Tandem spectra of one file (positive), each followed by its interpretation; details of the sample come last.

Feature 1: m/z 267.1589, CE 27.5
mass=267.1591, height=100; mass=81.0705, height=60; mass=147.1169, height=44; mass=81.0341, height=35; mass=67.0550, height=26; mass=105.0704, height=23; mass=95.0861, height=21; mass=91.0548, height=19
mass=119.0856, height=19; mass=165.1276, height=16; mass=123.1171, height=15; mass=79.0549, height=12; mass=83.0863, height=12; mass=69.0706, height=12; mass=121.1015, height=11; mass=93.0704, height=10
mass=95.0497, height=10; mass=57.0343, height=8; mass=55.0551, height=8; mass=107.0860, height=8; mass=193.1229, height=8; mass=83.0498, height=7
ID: Ion formula C15H23O4+; adduct and structure open. Estimated probability 1.00.
Annotated peaks: 55.0551 C4H7+ | 57.0343 C3H5O+ | 67.0550 C5H7+ | 69.0706 C5H9+ | 79.0549 C6H7+ | 81.0341 C5H5O+ | 81.0705 C6H9+ | 83.0498 C5H7O+ | 83.0863 C6H11+ | 91.0548 C7H7+ | 93.0704 C7H9+ | 95.0497 C6H7O+ | 95.0861 C7H11+ | 105.0704 C8H9+ | 107.0860 C8H11+ | 119.0856 C9H11+ | 121.1015 C9H13+ | 123.1171 C9H15+ | 147.1169 C11H15+ | 165.1276 C11H17O+ | 193.1229 C12H17O2+ (C3H6O2 lost) | 267.1591 C15H23O4+ precursor

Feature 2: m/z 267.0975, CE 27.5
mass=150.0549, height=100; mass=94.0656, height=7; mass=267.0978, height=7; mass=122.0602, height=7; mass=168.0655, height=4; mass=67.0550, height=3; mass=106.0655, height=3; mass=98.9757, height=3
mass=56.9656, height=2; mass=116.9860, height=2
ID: Ion C12H15N2O5+, likely [M+H]+ of C12H14N2O5; structure open. Estimated probability 0.76.
Annotated peaks: 94.0656 C6H8N+ | 122.0602 C7H8NO+ | 150.0549 C8H8NO2+ | 267.0978 C12H15N2O5+ precursor

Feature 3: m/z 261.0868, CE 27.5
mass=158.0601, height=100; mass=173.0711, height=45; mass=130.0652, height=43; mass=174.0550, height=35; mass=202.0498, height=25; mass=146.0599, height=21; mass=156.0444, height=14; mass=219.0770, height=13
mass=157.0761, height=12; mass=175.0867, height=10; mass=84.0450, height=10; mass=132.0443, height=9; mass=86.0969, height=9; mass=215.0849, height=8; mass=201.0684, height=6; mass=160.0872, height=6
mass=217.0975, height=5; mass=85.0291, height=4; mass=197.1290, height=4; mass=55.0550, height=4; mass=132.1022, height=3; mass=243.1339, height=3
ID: Ion formula C13H13N2O4+; adduct and structure open. Estimated probability 0.99.
Annotated peaks: 84.0450 C4H6NO+ | 85.0291 C4H5O2+ | 130.0652 C9H8N+ | 132.0443 C8H6NO+ | 146.0599 C9H8NO+ | 156.0444 C10H6NO+ | 157.0761 C10H9N2+ | 158.0601 C10H8NO+ | 173.0711 C10H9N2O+ (C3H4O3 lost) | 174.0550 C10H8NO2+ (C3H5NO2 lost) | 175.0867 C10H11N2O+ (C3H2O3 lost) | 202.0498 C11H8NO3+ (C2H5NO lost) | 217.0975 C12H13N2O2+ (CO2 lost) | 219.0770 C11H11N2O3+ (C2H2O lost)

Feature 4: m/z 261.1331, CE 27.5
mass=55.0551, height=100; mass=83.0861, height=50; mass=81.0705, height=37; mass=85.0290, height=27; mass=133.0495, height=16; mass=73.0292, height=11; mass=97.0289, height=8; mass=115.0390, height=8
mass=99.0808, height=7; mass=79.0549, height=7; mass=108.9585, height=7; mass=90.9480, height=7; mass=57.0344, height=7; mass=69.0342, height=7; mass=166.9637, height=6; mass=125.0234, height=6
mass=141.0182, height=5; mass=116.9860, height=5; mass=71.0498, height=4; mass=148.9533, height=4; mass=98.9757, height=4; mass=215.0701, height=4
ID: Ion formula C12H21O6+; adduct and structure open. Estimated probability 1.00.
Annotated peaks: 55.0551 C4H7+ | 57.0344 C3H5O+ | 69.0342 C4H5O+ | 71.0498 C4H7O+ | 73.0292 C3H5O2+ | 79.0549 C6H7+ | 81.0705 C6H9+ | 83.0861 C6H11+ | 85.0290 C4H5O2+ | 97.0289 C5H5O2+ | 99.0808 C6H11O+ | 115.0390 C5H7O3+ | 125.0234 C6H5O3+ | 133.0495 C5H9O4+ | 141.0182 C6H5O4+

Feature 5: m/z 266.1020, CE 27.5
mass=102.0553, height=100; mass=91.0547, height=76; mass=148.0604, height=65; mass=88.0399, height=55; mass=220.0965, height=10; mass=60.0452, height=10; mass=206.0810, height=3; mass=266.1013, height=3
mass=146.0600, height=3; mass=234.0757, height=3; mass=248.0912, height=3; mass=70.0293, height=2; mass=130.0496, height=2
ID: Ion C13H16NO5+, likely [M+H]+ of C13H15NO5; structure open. Class: Carboxylic acids and derivatives. Estimated probability 0.99.
Annotated peaks: 60.0452 C2H6NO+ | 88.0399 C3H6NO2+ | 91.0547 C7H7+ | 102.0553 C4H8NO2+ | 148.0604 C5H10NO4+ | 220.0965 C12H14NO3+ (CH2O2 lost) | 266.1013 C13H16NO5+ precursor

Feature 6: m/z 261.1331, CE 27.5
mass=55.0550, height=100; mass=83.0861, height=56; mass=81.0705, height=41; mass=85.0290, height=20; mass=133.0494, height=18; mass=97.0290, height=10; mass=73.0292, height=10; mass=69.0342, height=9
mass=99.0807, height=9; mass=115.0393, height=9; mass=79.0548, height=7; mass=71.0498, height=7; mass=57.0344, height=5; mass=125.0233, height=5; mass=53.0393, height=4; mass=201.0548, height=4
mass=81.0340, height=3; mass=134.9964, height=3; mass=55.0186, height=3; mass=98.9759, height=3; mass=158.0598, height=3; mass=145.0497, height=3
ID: Ion formula C12H21O6+; adduct and structure open. Estimated probability 1.00.
Annotated peaks: 53.0393 C4H5+ | 55.0550 C4H7+ | 57.0344 C3H5O+ | 69.0342 C4H5O+ | 71.0498 C4H7O+ | 73.0292 C3H5O2+ | 79.0548 C6H7+ | 81.0705 C6H9+ | 83.0861 C6H11+ | 85.0290 C4H5O2+ | 97.0290 C5H5O2+ | 99.0807 C6H11O+ | 115.0393 C5H7O3+ | 125.0233 C6H5O3+ | 133.0494 C5H9O4+

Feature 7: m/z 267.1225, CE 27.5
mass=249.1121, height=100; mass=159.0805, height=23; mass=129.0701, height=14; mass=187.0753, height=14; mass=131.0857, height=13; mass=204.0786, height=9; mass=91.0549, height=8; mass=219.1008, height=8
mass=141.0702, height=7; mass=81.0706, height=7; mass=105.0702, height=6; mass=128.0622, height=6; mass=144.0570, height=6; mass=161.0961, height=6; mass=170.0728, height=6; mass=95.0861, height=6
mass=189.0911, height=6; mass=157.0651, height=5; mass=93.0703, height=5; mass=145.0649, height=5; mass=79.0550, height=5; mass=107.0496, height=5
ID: Ion C14H19O5+, likely [M+H]+ of C14H18O5; structure open. Estimated probability 0.91.
Annotated peaks: 79.0550 C6H7+ | 81.0706 C6H9+ | 91.0549 C7H7+ | 93.0703 C7H9+ | 95.0861 C7H11+ | 105.0702 C8H9+ | 107.0496 C7H7O+ | 129.0701 C10H9+ | 131.0857 C10H11+ | 141.0702 C11H9+ | 145.0649 C10H9O+ | 157.0651 C11H9O+ | 159.0805 C11H11O+ | 161.0961 C11H13O+ | 187.0753 C12H11O2+ (C2H8O3 lost) | 189.0911 C12H13O2+ (C2H6O3 lost) | 249.1121 C14H17O4+ (H2O lost)

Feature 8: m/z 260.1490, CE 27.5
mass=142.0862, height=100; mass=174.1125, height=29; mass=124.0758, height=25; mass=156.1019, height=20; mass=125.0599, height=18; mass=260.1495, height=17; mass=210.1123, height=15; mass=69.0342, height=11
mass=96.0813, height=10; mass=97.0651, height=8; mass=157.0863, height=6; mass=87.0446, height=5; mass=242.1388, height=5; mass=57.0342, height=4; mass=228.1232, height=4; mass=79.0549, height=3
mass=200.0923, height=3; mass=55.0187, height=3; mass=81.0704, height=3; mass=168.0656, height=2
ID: Ion C12H22NO5+, likely [M+H]+ of C12H21NO5; structure open. Estimated probability 0.82.
Annotated peaks: 57.0342 C3H5O+ | 69.0342 C4H5O+ | 87.0446 C4H7O2+ | 96.0813 C6H10N+ | 97.0651 C6H9O+ | 124.0758 C7H10NO+ | 125.0599 C7H9O2+ | 142.0862 C7H12NO2+ | 156.1019 C8H14NO2+ | 157.0863 C8H13O3+ | 174.1125 C8H16NO3+ (C4H6O2 lost) | 210.1123 C11H16NO3+ (CH6O2 lost) | 228.1232 C11H18NO4+ (CH4O lost) | 242.1388 C12H20NO4+ (H2O lost) | 260.1495 C12H22NO5+ precursor

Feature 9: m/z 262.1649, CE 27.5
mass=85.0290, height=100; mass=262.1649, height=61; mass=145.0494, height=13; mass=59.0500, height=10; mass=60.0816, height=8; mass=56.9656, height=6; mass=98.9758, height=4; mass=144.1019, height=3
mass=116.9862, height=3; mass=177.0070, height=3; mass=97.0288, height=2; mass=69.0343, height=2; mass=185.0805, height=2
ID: CAR 5:0;O, C12H23NO5, [M+H]+; acylcarnitine by its class-specific fragments.
Annotated peaks: 59.0500 C3H7O+ | 60.0816 C3H10N+ | 85.0290 C4H5O2+ | 145.0494 C6H9O4+ | 262.1649 C12H24NO5+ precursor

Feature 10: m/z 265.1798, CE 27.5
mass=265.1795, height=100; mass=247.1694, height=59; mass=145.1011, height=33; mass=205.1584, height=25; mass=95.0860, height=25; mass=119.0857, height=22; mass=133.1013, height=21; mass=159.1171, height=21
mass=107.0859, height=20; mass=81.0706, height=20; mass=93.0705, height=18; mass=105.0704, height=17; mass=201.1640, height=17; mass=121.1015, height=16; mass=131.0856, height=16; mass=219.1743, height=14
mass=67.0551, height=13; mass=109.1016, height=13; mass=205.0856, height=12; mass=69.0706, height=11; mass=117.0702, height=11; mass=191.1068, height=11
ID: Ion formula C16H25O3+; adduct and structure open. Estimated probability 0.99.
Annotated peaks: 67.0551 C5H7+ | 69.0706 C5H9+ | 81.0706 C6H9+ | 93.0705 C7H9+ | 95.0860 C7H11+ | 105.0704 C8H9+ | 107.0859 C8H11+ | 109.1016 C8H13+ | 117.0702 C9H9+ | 119.0857 C9H11+ | 121.1015 C9H13+ | 131.0856 C10H11+ | 133.1013 C10H13+ | 145.1011 C11H13+ | 159.1171 C12H15+ | 191.1068 C12H15O2+ (C4H10O lost) | 201.1640 C15H21+ (CH2O2 + H2O lost) | 205.1584 C14H21O+ (C2H4O2 lost) | 219.1743 C15H23O+ (CH2O2 lost) | 247.1694 C16H23O2+ (H2O lost) | 265.1795 C16H25O3+ precursor

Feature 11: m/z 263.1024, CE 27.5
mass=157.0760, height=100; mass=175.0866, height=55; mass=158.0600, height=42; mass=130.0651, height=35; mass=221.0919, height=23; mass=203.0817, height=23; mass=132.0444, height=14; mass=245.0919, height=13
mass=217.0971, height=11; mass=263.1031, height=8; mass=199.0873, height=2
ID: Ion C13H15N2O4+, likely [M+H]+ of C13H14N2O4; structure open. Class: Indoles and derivatives. Estimated probability 0.99.
Annotated peaks: 130.0651 C9H8N+ | 132.0444 C8H6NO+ | 157.0760 C10H9N2+ | 158.0600 C10H8NO+ | 175.0866 C10H11N2O+ (C3H4O3 lost) | 203.0817 C11H11N2O2+ (C2H4O2 lost) | 217.0971 C12H13N2O2+ (CH2O2 lost) | 221.0919 C11H13N2O3+ (C2H2O lost) | 245.0919 C13H13N2O3+ (H2O lost) | 263.1031 C13H15N2O4+ precursor
Structure candidates for C13H14N2O4 [M+H]+, most likely first: CC(=O)N1C(C(=O)O)CC2(O)c3ccccc3NC12 (0.40) | 2-acetamido-3-(2-oxo-1,3-dihydroindol-3-yl)propanoic acid, CC(=O)NC(CC1C(=O)Nc2ccccc21)C(=O)O (0.16) | other (0.44)

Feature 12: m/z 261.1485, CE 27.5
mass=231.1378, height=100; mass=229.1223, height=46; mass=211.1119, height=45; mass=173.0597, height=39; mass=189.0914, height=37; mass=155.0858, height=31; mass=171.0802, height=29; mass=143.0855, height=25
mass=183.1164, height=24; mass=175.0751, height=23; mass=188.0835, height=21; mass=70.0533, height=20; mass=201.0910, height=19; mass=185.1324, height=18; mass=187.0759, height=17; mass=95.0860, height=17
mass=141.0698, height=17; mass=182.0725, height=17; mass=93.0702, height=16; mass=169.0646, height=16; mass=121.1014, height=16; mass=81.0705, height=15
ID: Precursor ion composition C16H21O3+; no structure assigned.
Annotated peaks: 81.0705 C6H9+ | 93.0702 C7H9+ | 95.0860 C7H11+ | 121.1014 C9H13+ | 141.0698 C11H9+ | 143.0855 C11H11+ | 155.0858 C12H11+ | 171.0802 C12H11O+ (C4H10O2 lost) | 173.0597 C11H9O2+ (C5H12O lost) | 175.0751 C11H11O2+ (C5H10O lost) | 182.0725 C13H10O+• | 183.1164 C14H15+ (C2H6O3 lost) | 185.1324 C14H17+ (C2H4O3 lost) | 187.0759 C12H11O2+ (C4H10O lost) | 188.0835 C12H12O2+• | 189.0914 C12H13O2+ (C4H8O lost) | 201.0910 C13H13O2+ (C3H8O lost) | 211.1119 C15H15O+ (CH6O2 lost) | 229.1223 C15H17O2+ (CH4O lost) | 231.1378 C15H19O2+ (CH2O lost)

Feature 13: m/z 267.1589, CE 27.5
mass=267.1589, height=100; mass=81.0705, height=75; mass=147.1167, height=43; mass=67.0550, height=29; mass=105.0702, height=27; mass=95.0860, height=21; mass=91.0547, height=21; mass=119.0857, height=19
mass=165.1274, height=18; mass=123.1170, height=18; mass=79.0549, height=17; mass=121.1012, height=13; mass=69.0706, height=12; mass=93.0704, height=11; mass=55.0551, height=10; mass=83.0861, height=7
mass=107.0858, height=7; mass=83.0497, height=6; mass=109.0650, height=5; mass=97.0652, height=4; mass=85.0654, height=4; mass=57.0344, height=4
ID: Ion formula C15H23O4+; adduct and structure open. Estimated probability 1.00.
Annotated peaks: 55.0551 C4H7+ | 57.0344 C3H5O+ | 67.0550 C5H7+ | 69.0706 C5H9+ | 79.0549 C6H7+ | 81.0705 C6H9+ | 83.0497 C5H7O+ | 83.0861 C6H11+ | 85.0654 C5H9O+ | 91.0547 C7H7+ | 93.0704 C7H9+ | 95.0860 C7H11+ | 97.0652 C6H9O+ | 105.0702 C8H9+ | 107.0858 C8H11+ | 109.0650 C7H9O+ | 119.0857 C9H11+ | 121.1012 C9H13+ | 123.1170 C9H15+ | 147.1167 C11H15+ | 165.1274 C11H17O+ | 267.1589 C15H23O4+ precursor

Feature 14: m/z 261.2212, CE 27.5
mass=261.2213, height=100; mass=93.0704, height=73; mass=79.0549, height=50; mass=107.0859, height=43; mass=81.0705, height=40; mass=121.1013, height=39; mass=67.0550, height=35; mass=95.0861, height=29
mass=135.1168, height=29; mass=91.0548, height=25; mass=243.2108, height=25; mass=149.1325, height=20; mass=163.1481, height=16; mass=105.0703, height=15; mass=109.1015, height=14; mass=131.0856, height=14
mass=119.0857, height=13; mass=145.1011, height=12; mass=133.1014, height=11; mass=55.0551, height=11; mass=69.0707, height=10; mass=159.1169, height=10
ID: Ion formula C18H29O+; adduct and structure open. Estimated probability 1.00.
Annotated peaks: 55.0551 C4H7+ | 67.0550 C5H7+ | 69.0707 C5H9+ | 79.0549 C6H7+ | 81.0705 C6H9+ | 91.0548 C7H7+ | 93.0704 C7H9+ | 95.0861 C7H11+ | 105.0703 C8H9+ | 107.0859 C8H11+ | 109.1015 C8H13+ | 119.0857 C9H11+ | 121.1013 C9H13+ | 131.0856 C10H11+ | 133.1014 C10H13+ | 135.1168 C10H15+ | 145.1011 C11H13+ | 149.1325 C11H17+ | 159.1169 C12H15+ | 163.1481 C12H19+ (C6H10O lost) | 243.2108 C18H27+ (H2O lost) | 261.2213 C18H29O+ precursor

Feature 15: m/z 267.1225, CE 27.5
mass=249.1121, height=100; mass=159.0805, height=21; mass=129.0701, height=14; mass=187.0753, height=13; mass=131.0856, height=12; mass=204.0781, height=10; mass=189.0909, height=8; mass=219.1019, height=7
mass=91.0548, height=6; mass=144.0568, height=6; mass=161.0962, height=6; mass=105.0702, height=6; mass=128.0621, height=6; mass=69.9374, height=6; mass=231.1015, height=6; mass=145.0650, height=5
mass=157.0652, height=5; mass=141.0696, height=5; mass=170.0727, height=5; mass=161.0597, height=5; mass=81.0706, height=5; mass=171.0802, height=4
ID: Ion C14H19O5+, likely [M+H]+ of C14H18O5; structure open. Estimated probability 0.90.
Annotated peaks: 81.0706 C6H9+ | 91.0548 C7H7+ | 105.0702 C8H9+ | 129.0701 C10H9+ | 131.0856 C10H11+ | 141.0696 C11H9+ | 145.0650 C10H9O+ | 157.0652 C11H9O+ | 159.0805 C11H11O+ | 161.0597 C10H9O2+ | 161.0962 C11H13O+ | 171.0802 C12H11O+ (C2H8O4 lost) | 187.0753 C12H11O2+ (C2H8O3 lost) | 189.0909 C12H13O2+ (C2H6O3 lost) | 204.0781 C12H12O3+• | 219.1019 C13H15O3+ (CH4O2 lost) | 231.1015 C14H15O3+ (2 H2O lost) | 249.1121 C14H17O4+ (H2O lost)

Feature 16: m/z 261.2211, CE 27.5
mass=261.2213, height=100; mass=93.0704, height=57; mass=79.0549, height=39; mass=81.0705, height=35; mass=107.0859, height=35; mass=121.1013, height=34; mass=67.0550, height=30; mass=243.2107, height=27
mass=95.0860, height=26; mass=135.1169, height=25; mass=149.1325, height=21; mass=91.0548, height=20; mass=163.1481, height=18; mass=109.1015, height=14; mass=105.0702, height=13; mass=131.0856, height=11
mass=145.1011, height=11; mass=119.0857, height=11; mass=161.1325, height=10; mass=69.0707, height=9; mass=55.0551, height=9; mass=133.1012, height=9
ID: Ion formula C18H29O+; adduct and structure open. Estimated probability 1.00.
Annotated peaks: 55.0551 C4H7+ | 67.0550 C5H7+ | 69.0707 C5H9+ | 79.0549 C6H7+ | 81.0705 C6H9+ | 91.0548 C7H7+ | 93.0704 C7H9+ | 95.0860 C7H11+ | 105.0702 C8H9+ | 107.0859 C8H11+ | 109.1015 C8H13+ | 119.0857 C9H11+ | 121.1013 C9H13+ | 131.0856 C10H11+ | 133.1012 C10H13+ | 135.1169 C10H15+ | 145.1011 C11H13+ | 149.1325 C11H17+ | 161.1325 C12H17+ | 163.1481 C12H19+ (C6H10O lost) | 243.2107 C18H27+ (H2O lost) | 261.2213 C18H29O+ precursor

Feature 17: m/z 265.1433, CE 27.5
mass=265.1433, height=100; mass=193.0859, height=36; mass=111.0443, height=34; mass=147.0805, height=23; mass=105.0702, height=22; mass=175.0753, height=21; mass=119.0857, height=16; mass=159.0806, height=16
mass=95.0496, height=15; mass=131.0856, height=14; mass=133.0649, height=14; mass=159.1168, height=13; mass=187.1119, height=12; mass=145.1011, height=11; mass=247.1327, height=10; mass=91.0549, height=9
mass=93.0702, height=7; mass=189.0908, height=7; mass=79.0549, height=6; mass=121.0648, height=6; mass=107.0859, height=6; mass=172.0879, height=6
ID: Ion formula C15H21O4+; adduct and structure open. Estimated probability 1.00.
Annotated peaks: 79.0549 C6H7+ | 91.0549 C7H7+ | 93.0702 C7H9+ | 95.0496 C6H7O+ | 105.0702 C8H9+ | 107.0859 C8H11+ | 111.0443 C6H7O2+ | 119.0857 C9H11+ | 121.0648 C8H9O+ | 131.0856 C10H11+ | 133.0649 C9H9O+ | 145.1011 C11H13+ | 147.0805 C10H11O+ | 159.0806 C11H11O+ | 159.1168 C12H15+ | 172.0879 C12H12O+• | 175.0753 C11H11O2+ (C4H10O2 lost) | 187.1119 C13H15O+ (C2H6O3 lost) | 189.0908 C12H13O2+ (C3H8O2 lost) | 193.0859 C11H13O3+ (C4H8O lost) | 247.1327 C15H19O3+ (H2O lost) | 265.1433 C15H21O4+ precursor

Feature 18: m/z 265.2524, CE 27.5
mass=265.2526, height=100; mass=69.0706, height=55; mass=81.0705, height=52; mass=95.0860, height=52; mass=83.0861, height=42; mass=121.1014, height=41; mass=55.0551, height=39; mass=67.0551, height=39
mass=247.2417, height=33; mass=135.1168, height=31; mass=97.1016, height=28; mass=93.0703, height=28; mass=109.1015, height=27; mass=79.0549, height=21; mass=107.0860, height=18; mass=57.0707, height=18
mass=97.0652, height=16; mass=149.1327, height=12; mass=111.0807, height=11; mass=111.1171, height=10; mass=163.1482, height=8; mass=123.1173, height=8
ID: Ion C18H33O+, likely [M+H-H2O]+ of C18H34O2; structure open. Class: Fatty Acyls. Estimated probability 0.93.
Annotated peaks: 55.0551 C4H7+ | 57.0707 C4H9+ | 67.0551 C5H7+ | 69.0706 C5H9+ | 79.0549 C6H7+ | 81.0705 C6H9+ | 83.0861 C6H11+ | 93.0703 C7H9+ | 95.0860 C7H11+ | 97.0652 C6H9O+ | 97.1016 C7H13+ | 107.0860 C8H11+ | 109.1015 C8H13+ | 111.0807 C7H11O+ | 111.1171 C8H15+ | 121.1014 C9H13+ | 123.1173 C9H15+ | 135.1168 C10H15+ | 149.1327 C11H17+ | 163.1482 C12H19+ | 247.2417 C18H31+ (H2O lost) | 265.2526 C18H33O+ precursor

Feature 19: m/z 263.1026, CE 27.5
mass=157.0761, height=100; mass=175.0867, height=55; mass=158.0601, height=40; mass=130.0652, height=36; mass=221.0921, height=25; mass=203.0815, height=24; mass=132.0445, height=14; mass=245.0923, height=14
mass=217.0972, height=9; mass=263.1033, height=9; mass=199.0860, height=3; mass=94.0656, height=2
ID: Ion C13H15N2O4+, likely [M+H]+ of C13H14N2O4; structure open. Class: Indoles and derivatives. Estimated probability 0.99.
Annotated peaks: 130.0652 C9H8N+ | 132.0445 C8H6NO+ | 157.0761 C10H9N2+ | 158.0601 C10H8NO+ | 175.0867 C10H11N2O+ (C3H4O3 lost) | 203.0815 C11H11N2O2+ (C2H4O2 lost) | 217.0972 C12H13N2O2+ (CH2O2 lost) | 221.0921 C11H13N2O3+ (C2H2O lost) | 245.0923 C13H13N2O3+ (H2O lost) | 263.1033 C13H15N2O4+ precursor
Structure candidates for C13H14N2O4 [M+H]+, most likely first: CC(=O)N1C(C(=O)O)CC2(O)c3ccccc3NC12 (0.40) | 2-acetamido-3-(2-oxo-1,3-dihydroindol-3-yl)propanoic acid, CC(=O)NC(CC1C(=O)Nc2ccccc21)C(=O)O (0.16) | other (0.44)

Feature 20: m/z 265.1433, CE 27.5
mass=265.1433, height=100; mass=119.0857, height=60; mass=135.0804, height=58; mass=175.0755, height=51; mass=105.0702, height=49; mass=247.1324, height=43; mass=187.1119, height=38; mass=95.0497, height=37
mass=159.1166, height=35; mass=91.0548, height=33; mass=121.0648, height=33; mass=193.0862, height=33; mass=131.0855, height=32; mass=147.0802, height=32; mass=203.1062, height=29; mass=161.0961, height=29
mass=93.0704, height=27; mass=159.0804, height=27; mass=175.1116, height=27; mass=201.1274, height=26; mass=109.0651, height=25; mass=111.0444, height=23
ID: Ion formula C15H21O4+; adduct and structure open. Estimated probability 1.00.
Annotated peaks: 91.0548 C7H7+ | 93.0704 C7H9+ | 95.0497 C6H7O+ | 105.0702 C8H9+ | 109.0651 C7H9O+ | 111.0444 C6H7O2+ | 119.0857 C9H11+ | 121.0648 C8H9O+ | 131.0855 C10H11+ | 135.0804 C9H11O+ | 147.0802 C10H11O+ | 159.0804 C11H11O+ | 159.1166 C12H15+ | 161.0961 C11H13O+ | 175.0755 C11H11O2+ (C4H10O2 lost) | 175.1116 C12H15O+ (C3H6O3 lost) | 187.1119 C13H15O+ (C2H6O3 lost) | 193.0862 C11H13O3+ (C4H8O lost) | 201.1274 C14H17O+ (CH2O2 + H2O lost) | 203.1062 C13H15O2+ (C2H6O2 lost) | 247.1324 C15H19O3+ (H2O lost) | 265.1433 C15H21O4+ precursor

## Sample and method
Study organism: Lespedeza thunbergii subsp. Formosa
Acquired on: Q Exactive
Study: Reference metabolome of Lespedeza thunbergii subsp. Formosa, several tissues, redundant spectra removed
